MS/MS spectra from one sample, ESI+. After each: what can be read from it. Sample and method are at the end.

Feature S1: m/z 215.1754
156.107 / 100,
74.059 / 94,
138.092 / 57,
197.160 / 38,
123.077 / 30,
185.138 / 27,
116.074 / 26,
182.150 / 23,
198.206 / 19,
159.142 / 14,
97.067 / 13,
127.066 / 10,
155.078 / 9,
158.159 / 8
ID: No annotation. Elutes at 3.8 min.

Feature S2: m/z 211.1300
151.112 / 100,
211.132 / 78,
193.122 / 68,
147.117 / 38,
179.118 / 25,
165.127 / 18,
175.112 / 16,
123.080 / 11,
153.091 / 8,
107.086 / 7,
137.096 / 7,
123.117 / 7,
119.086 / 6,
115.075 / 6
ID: Composition C12H19O3+; not identified further. Elutes at 4.6 min.
Peaks:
m/z 107.086 C8H11+
m/z 115.075 C6H11O2+
m/z 119.086 C9H11+
m/z 123.080 C8H11O+
m/z 123.117 C9H15+
m/z 137.096 C9H13O+
m/z 147.117 C11H15+
m/z 151.112 C10H15O+
m/z 153.091 C9H13O2+
m/z 165.127 C11H17O+
m/z 175.112 C12H15O+
m/z 193.122 C12H17O2+
m/z 211.132 precursor

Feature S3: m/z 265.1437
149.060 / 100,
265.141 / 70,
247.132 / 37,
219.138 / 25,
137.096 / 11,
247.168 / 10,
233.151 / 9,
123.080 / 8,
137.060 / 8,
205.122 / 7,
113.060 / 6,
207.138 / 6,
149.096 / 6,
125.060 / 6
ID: Ion C15H21O4+, likely [M+H]+ of C15H20O4; structure open. Elutes at 4.9 min.
Peaks:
m/z 113.060 C6H9O2+
m/z 123.080 C8H11O+
m/z 125.060 C7H9O2+
m/z 137.060 C8H9O2+
m/z 137.096 C9H13O+
m/z 149.060 C9H9O2+
m/z 149.096 C10H13O+
m/z 205.122 C13H17O2+
m/z 207.138 C13H19O2+
m/z 219.138 C14H19O2+
m/z 247.132 C15H19O3+
m/z 265.141 precursor

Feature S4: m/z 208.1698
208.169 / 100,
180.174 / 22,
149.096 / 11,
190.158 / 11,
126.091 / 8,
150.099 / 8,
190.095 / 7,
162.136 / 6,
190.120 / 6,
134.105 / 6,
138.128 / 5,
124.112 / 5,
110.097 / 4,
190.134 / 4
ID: Composition C13H22NO+; not identified further. Elutes at 5.1 min.
Peaks:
m/z 110.097 C7H12N+
m/z 124.112 C8H14N+
m/z 126.091 C7H12NO+
m/z 138.128 C9H16N+
m/z 149.096 C10H13O+
m/z 180.174 C12H22N+
m/z 190.158 C13H20N+
m/z 208.169 precursor

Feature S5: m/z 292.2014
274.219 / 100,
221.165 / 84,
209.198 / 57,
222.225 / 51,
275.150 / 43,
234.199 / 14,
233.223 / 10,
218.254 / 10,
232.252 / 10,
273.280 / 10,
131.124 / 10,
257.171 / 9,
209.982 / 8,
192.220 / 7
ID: No annotation. Elutes at 5.2 min.

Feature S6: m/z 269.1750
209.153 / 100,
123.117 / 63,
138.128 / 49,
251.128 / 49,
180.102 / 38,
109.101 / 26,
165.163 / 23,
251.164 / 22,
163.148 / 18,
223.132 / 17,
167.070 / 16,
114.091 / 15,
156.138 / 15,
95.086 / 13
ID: Composition C15H25O4+; not identified further. Elutes at 5.3 min.
Peaks:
m/z 95.086 C7H11+
m/z 109.101 C8H13+
m/z 123.117 C9H15+
m/z 163.148 C12H19+
m/z 165.163 C12H21+
m/z 167.070 C9H11O3+
m/z 209.153 C13H21O2+
m/z 223.132 C13H19O3+
m/z 251.164 C15H23O3+

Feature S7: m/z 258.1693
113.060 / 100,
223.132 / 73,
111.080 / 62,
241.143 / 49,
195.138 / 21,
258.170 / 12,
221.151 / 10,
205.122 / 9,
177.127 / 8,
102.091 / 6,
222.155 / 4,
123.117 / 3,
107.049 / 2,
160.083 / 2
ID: Ion C13H24NO4+, likely [M+NH4]+ of C13H20O4; structure open. Elutes at 5.4 min.
Peaks:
m/z 111.080 C7H11O+
m/z 113.060 C6H9O2+
m/z 177.127 C12H17O+
m/z 195.138 C12H19O2+
m/z 205.122 C13H17O2+
m/z 223.132 C13H19O3+
m/z 241.143 C13H21O4+
m/z 258.170 precursor

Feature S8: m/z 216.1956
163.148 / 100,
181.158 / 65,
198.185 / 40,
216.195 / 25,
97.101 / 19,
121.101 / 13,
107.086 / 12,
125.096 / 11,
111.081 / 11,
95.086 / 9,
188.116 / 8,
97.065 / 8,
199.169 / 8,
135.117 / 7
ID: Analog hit: 3-hydroxylauric acid | CCCCCCCCCC(O)CC(=O)O | [M+H]+ | delta -0.9840 | +HN -O. So [M+H]+ of C12H25NO2. Most simply O replaced by NH (such as acid to amide), position undetermined. The formula is firmer than the structure. Elutes at 5.5 min.
Peaks:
m/z 95.086 C7H11+
m/z 97.065 C6H9O+
m/z 97.101 C7H13+
m/z 107.086 C8H11+
m/z 111.081 C7H11O+
m/z 121.101 C9H13+
m/z 135.117 C10H15+
m/z 163.148 C12H19+
m/z 181.158 C12H21O+
m/z 198.185 C12H24NO+
m/z 199.169 C12H23O2+
m/z 216.195 precursor

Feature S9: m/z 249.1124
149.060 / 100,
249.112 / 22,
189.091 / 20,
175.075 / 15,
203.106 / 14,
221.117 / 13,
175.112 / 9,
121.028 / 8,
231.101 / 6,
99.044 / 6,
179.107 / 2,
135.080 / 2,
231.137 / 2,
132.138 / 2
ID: Composition C14H17O4+; not identified further. Elutes at 5.7 min.
Peaks:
m/z 99.044 C5H7O2+
m/z 121.028 C7H5O2+
m/z 149.060 C9H9O2+
m/z 175.075 C11H11O2+
m/z 175.112 C12H15O+
m/z 189.091 C12H13O2+
m/z 203.106 C13H15O2+
m/z 221.117 C13H17O3+
m/z 231.101 C14H15O3+
m/z 249.112 precursor

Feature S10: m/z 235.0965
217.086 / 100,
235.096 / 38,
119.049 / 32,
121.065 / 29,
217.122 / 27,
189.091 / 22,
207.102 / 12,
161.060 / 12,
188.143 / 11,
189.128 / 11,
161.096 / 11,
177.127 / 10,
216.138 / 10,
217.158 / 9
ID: Ion C13H15O4+, likely [M+H]+ of C13H14O4; structure open. Elutes at 5.8 min.
Peaks:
m/z 119.049 C8H7O+
m/z 121.065 C8H9O+
m/z 161.060 C10H9O2+
m/z 161.096 C11H13O+
m/z 189.091 C12H13O2+
m/z 207.102 C12H15O3+
m/z 217.086 C13H13O3+
m/z 235.096 precursor

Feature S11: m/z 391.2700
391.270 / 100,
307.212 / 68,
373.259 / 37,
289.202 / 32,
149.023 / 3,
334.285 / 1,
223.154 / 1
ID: Ion C21H35N4O3+, likely [M+H]+ of C21H34N4O3; structure open. Elutes at 5.9 min.
Ranked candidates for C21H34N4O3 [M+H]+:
CCCCC(=O)Nc1cc(NC(=O)CCCC)c(NC(=O)CCCC)cc1N (in silico) 13%
CC(C)(C)C(=O)Nc1cc(NC(=O)C(C)(C)C)c(NC(=O)C(C)(C)C)cc1N (in silico) 5%
other 82%
Peaks:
m/z 149.023 C8H5O3+
m/z 289.202 C16H25N4O+
m/z 307.212 C16H27N4O2+
m/z 373.259 C21H33N4O2+
m/z 391.270 precursor

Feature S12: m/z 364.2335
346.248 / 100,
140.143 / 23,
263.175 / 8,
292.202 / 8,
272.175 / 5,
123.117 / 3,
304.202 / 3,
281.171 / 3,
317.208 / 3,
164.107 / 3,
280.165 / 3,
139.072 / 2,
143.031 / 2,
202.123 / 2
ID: Unknown. Elutes at 6.1 min.

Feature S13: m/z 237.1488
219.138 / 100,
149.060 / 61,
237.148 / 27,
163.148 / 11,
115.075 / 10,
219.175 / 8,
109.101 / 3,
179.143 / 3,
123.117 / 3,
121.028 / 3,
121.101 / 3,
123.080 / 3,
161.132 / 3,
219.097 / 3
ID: Ion C14H21O3+, likely [M+H]+ of C14H20O3; structure open. Elutes at 6.3 min.
Peaks:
m/z 115.075 C6H11O2+
m/z 149.060 C9H9O2+
m/z 163.148 C12H19+
m/z 219.138 C14H19O2+
m/z 237.148 precursor

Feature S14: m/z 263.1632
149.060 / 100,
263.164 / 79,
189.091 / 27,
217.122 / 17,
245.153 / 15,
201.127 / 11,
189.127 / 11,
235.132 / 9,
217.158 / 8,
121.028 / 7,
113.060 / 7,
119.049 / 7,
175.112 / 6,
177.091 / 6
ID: Ion C16H23O3+, likely [M+H]+ of C16H22O3; structure open. Elutes at 6.7 min.
Peaks:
m/z 113.060 C6H9O2+
m/z 119.049 C8H7O+
m/z 121.028 C7H5O2+
m/z 149.060 C9H9O2+
m/z 175.112 C12H15O+
m/z 177.091 C11H13O2+
m/z 189.091 C12H13O2+
m/z 189.127 C13H17O+
m/z 201.127 C14H17O+
m/z 217.122 C14H17O2+
m/z 217.158 C15H21O+
m/z 235.132 C14H19O3+
m/z 245.153 C16H21O2+
m/z 263.164 precursor

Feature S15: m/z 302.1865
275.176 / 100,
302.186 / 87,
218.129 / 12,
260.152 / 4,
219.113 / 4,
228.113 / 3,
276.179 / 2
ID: Ion C17H24N3O2+, likely [M+H]+ of C17H23N3O2; structure open. Elutes at 7.3 min.
Peaks:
m/z 218.129 C12H16N3O+
m/z 275.176 C16H23N2O2+
m/z 302.186 precursor

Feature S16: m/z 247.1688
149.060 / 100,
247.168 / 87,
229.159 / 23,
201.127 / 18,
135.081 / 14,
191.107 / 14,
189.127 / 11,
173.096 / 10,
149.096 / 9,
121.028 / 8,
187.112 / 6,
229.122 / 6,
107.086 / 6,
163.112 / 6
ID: Composition C16H23O2+; not identified further. Elutes at 7.8 min.
Peaks:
m/z 107.086 C8H11+
m/z 121.028 C7H5O2+
m/z 135.081 C9H11O+
m/z 149.060 C9H9O2+
m/z 149.096 C10H13O+
m/z 163.112 C11H15O+
m/z 173.096 C12H13O+
m/z 187.112 C13H15O+
m/z 189.127 C13H17O+
m/z 191.107 C12H15O2+
m/z 201.127 C14H17O+
m/z 229.159 C16H21O+
m/z 247.168 precursor

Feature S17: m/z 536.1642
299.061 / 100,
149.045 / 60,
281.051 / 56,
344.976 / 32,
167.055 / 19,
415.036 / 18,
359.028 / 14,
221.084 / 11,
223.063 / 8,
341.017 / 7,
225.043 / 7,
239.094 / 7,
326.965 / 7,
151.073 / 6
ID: No annotation. Elutes at 7.9 min.

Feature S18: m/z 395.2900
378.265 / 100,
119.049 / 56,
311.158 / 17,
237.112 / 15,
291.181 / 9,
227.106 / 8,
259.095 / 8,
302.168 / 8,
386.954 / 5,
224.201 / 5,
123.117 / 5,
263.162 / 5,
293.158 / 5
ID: The ion is best explained as C22H39N2O4+. Elutes at 8.3 min.
Peaks:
m/z 119.049 C8H7O+
m/z 123.117 C9H15+
m/z 224.201 C14H26NO+
m/z 237.112 C13H17O4+
m/z 263.162 C16H23O3+
m/z 378.265 C22H36NO4+

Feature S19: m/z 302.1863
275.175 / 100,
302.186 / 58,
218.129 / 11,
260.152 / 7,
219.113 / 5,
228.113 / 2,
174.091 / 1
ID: Ion C17H24N3O2+, likely [M+H]+ of C17H23N3O2; structure open. Elutes at 8.3 min.
Peaks:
m/z 218.129 C12H16N3O+
m/z 219.113 C12H15N2O2+
m/z 275.175 C16H23N2O2+
m/z 302.186 precursor

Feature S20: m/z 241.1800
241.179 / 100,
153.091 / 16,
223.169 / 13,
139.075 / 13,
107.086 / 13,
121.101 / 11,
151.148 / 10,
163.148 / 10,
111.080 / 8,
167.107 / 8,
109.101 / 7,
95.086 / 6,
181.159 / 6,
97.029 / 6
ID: Composition C14H25O3+; not identified further. Elutes at 8.6 min.
Peaks:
m/z 95.086 C7H11+
m/z 97.029 C5H5O2+
m/z 107.086 C8H11+
m/z 109.101 C8H13+
m/z 111.080 C7H11O+
m/z 121.101 C9H13+
m/z 139.075 C8H11O2+
m/z 151.148 C11H19+
m/z 153.091 C9H13O2+
m/z 163.148 C12H19+
m/z 167.107 C10H15O2+
m/z 181.159 C12H21O+
m/z 223.169 C14H23O2+
m/z 241.179 precursor

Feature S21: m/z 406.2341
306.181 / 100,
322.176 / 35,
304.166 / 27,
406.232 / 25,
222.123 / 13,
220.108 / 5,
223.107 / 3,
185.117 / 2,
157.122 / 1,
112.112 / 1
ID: Ion C21H32N3O5+, likely [M+H]+ of C21H31N3O5; structure open. Elutes at 8.8 min.
Peaks:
m/z 220.108 C11H14N3O2+
m/z 222.123 C11H16N3O2+
m/z 304.166 C16H22N3O3+
m/z 306.181 C16H24N3O3+
m/z 322.176 C16H24N3O4+
m/z 406.232 precursor

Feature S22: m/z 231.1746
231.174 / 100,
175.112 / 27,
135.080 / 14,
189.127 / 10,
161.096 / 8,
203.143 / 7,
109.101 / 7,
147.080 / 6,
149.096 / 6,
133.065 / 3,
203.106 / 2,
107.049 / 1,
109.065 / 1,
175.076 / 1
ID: Composition C16H23O+; not identified further. Elutes at 9.4 min.
Peaks:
m/z 107.049 C7H7O+
m/z 109.065 C7H9O+
m/z 109.101 C8H13+
m/z 133.065 C9H9O+
m/z 135.080 C9H11O+
m/z 147.080 C10H11O+
m/z 149.096 C10H13O+
m/z 161.096 C11H13O+
m/z 175.112 C12H15O+
m/z 189.127 C13H17O+
m/z 203.143 C14H19O+
m/z 231.174 precursor

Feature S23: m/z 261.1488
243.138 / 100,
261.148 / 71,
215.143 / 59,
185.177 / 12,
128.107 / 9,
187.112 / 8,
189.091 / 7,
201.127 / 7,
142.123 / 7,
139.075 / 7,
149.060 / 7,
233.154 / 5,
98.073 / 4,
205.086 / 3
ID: Ion C16H21O3+, likely [M+H]+ of C16H20O3; structure open. Elutes at 9.4 min.
Peaks:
m/z 139.075 C8H11O2+
m/z 149.060 C9H9O2+
m/z 187.112 C13H15O+
m/z 189.091 C12H13O2+
m/z 201.127 C14H17O+
m/z 215.143 C15H19O+
m/z 233.154 C15H21O2+
m/z 243.138 C16H19O2+
m/z 261.148 precursor

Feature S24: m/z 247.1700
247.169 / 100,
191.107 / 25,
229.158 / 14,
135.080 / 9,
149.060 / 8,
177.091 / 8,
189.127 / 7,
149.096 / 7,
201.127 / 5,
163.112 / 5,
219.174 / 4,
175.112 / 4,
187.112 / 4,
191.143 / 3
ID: Ion C16H23O2+, likely [M+H]+ of C16H22O2; structure open. Elutes at 9.7 min.
Peaks:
m/z 135.080 C9H11O+
m/z 149.060 C9H9O2+
m/z 149.096 C10H13O+
m/z 163.112 C11H15O+
m/z 175.112 C12H15O+
m/z 177.091 C11H13O2+
m/z 187.112 C13H15O+
m/z 189.127 C13H17O+
m/z 191.107 C12H15O2+
m/z 191.143 C13H19O+
m/z 201.127 C14H17O+
m/z 219.174 C15H23O+
m/z 229.158 C16H21O+
m/z 247.169 precursor

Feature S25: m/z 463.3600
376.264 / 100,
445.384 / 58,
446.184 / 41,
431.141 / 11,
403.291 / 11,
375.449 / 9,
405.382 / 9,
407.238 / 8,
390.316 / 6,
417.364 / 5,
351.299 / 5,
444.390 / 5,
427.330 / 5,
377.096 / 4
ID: Not annotated. Elutes at 10.7 min.

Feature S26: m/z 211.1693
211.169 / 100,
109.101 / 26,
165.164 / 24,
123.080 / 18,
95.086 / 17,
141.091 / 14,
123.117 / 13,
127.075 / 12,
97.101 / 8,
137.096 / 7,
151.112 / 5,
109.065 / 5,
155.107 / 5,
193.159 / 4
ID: Ion C13H23O2+, likely [M+H]+ of C13H22O2; structure open. Elutes at 10.7 min.
Ranked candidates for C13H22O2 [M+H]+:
2-heptyl-3,4-dimethyl-2H-furan-5-one, CCCCCCCC1OC(=O)C(C)=C1C 17%
5-methyl-3-(5-methylheptyl)furan-2(5H)-one, CCC(C)CCCCC1=CC(C)OC1=O 4%
3-nonylideneoxolan-2-one, CCCCCCCCC=C1CCOC1=O 3%
other 76%
Peaks:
m/z 95.086 C7H11+
m/z 97.101 C7H13+
m/z 109.065 C7H9O+
m/z 109.101 C8H13+
m/z 123.080 C8H11O+
m/z 123.117 C9H15+
m/z 127.075 C7H11O2+
m/z 137.096 C9H13O+
m/z 141.091 C8H13O2+
m/z 151.112 C10H15O+
m/z 155.107 C9H15O2+
m/z 165.164 C12H21+
m/z 193.159 C13H21O+
m/z 211.169 precursor

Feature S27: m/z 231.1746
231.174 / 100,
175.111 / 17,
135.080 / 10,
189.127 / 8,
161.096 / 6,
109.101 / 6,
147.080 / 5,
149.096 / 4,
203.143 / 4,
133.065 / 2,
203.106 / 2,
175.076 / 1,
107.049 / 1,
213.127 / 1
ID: Composition C16H23O+; not identified further. Elutes at 11.3 min.
Peaks:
m/z 107.049 C7H7O+
m/z 109.101 C8H13+
m/z 133.065 C9H9O+
m/z 135.080 C9H11O+
m/z 147.080 C10H11O+
m/z 149.096 C10H13O+
m/z 161.096 C11H13O+
m/z 175.111 C12H15O+
m/z 189.127 C13H17O+
m/z 203.143 C14H19O+
m/z 231.174 precursor

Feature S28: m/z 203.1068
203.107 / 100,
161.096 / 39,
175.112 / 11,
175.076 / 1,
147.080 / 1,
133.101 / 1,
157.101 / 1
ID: Composition C13H15O2+; not identified further. Elutes at 11.5 min.
Peaks:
m/z 161.096 C11H13O+
m/z 175.112 C12H15O+
m/z 203.107 precursor

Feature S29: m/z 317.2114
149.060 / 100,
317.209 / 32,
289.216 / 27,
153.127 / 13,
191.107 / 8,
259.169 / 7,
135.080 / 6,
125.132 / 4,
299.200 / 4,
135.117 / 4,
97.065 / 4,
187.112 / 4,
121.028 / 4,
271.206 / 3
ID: Composition C20H29O3+; not identified further. Elutes at 11.5 min.
Peaks:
m/z 97.065 C6H9O+
m/z 125.132 C9H17+
m/z 135.080 C9H11O+
m/z 135.117 C10H15+
m/z 149.060 C9H9O2+
m/z 153.127 C10H17O+
m/z 191.107 C12H15O2+
m/z 259.169 C17H23O2+
m/z 289.216 C19H29O2+
m/z 299.200 C20H27O2+
m/z 317.209 precursor

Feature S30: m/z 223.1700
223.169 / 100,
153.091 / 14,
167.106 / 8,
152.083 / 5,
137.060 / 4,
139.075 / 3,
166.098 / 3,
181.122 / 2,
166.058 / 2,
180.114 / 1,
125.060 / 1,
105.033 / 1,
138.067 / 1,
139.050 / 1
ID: Ion C14H23O2+, likely [M+H]+ of C14H22O2; structure open. Elutes at 11.7 min.
Peaks:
m/z 105.033 C7H5O+
m/z 125.060 C7H9O2+
m/z 137.060 C8H9O2+
m/z 139.075 C8H11O2+
m/z 153.091 C9H13O2+
m/z 167.106 C10H15O2+
m/z 181.122 C11H17O2+
m/z 223.169 precursor

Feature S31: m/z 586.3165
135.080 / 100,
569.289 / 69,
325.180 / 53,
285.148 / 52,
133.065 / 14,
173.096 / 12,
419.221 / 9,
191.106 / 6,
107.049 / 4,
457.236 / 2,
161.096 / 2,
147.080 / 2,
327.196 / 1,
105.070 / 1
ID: Composition C36H44NO6+; not identified further. Elutes at 12.5 min.
Peaks:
m/z 133.065 C9H9O+
m/z 135.080 C9H11O+
m/z 173.096 C12H13O+
m/z 191.106 C12H15O2+
m/z 285.148 C18H21O3+
m/z 325.180 C21H25O3+
m/z 419.221 C27H31O4+
m/z 569.289 C36H41O6+

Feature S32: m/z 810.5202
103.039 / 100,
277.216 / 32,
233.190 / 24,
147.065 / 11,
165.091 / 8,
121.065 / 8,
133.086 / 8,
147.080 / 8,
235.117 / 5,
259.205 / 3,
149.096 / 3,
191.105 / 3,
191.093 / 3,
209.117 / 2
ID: Ion C40H76NO15+, likely [M+NH4]+ of C40H72O15; structure open. Elutes at 14.2 min.
Ranked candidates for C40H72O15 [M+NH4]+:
CCCCCCCCc1ccc(OCCOCCOCCOCCOCCOCCOCCOCCOCCOCCOCCOCCOCC(=O)O)cc1 25%
CC(C)(C)CC(C)(C)c1ccc(OCCOCCOCCOCCOCCOCCOCCOCCOCCOCCOCCOCCOCC(=O)O)cc1 (in silico) 13%
other 62%
Peaks:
m/z 103.039 C4H7O3+
m/z 121.065 C8H9O+
m/z 133.086 C6H13O3+
m/z 147.065 C6H11O4+
m/z 147.080 C10H11O+
m/z 165.091 C10H13O2+
m/z 233.190 C16H25O+
m/z 235.117 C10H19O6+
m/z 277.216 C18H29O2+

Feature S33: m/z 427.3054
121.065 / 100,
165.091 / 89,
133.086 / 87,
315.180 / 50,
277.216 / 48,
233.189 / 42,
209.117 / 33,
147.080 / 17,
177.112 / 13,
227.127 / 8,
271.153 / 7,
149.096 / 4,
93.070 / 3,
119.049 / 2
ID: Ion C24H43O6+, likely [M+H]+ of C24H42O6; structure open. Elutes at 14.3 min.
Ranked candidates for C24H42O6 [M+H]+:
CC(C)(C)CC(C)(C)c1ccc(OCCOCCOCCOCCOCCO)cc1 52%
CCCCCC(C)(C)c1ccc(OCCOCCOCCOCCOCCO)cc1 4%
other 44%
Peaks:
m/z 121.065 C8H9O+
m/z 147.080 C10H11O+
m/z 165.091 C10H13O2+
m/z 209.117 C12H17O3+
m/z 227.127 C12H19O4+
m/z 233.189 C16H25O+
m/z 271.153 C14H23O5+
m/z 277.216 C18H29O2+
m/z 315.180 C16H27O6+

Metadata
Source: Homo sapiens
MS platform: LTQ Orbitrap Velos
Time: 24 h
Method: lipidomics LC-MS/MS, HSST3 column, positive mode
Material: primary lung fibroblasts
Treatment: mock infection (control)
Project: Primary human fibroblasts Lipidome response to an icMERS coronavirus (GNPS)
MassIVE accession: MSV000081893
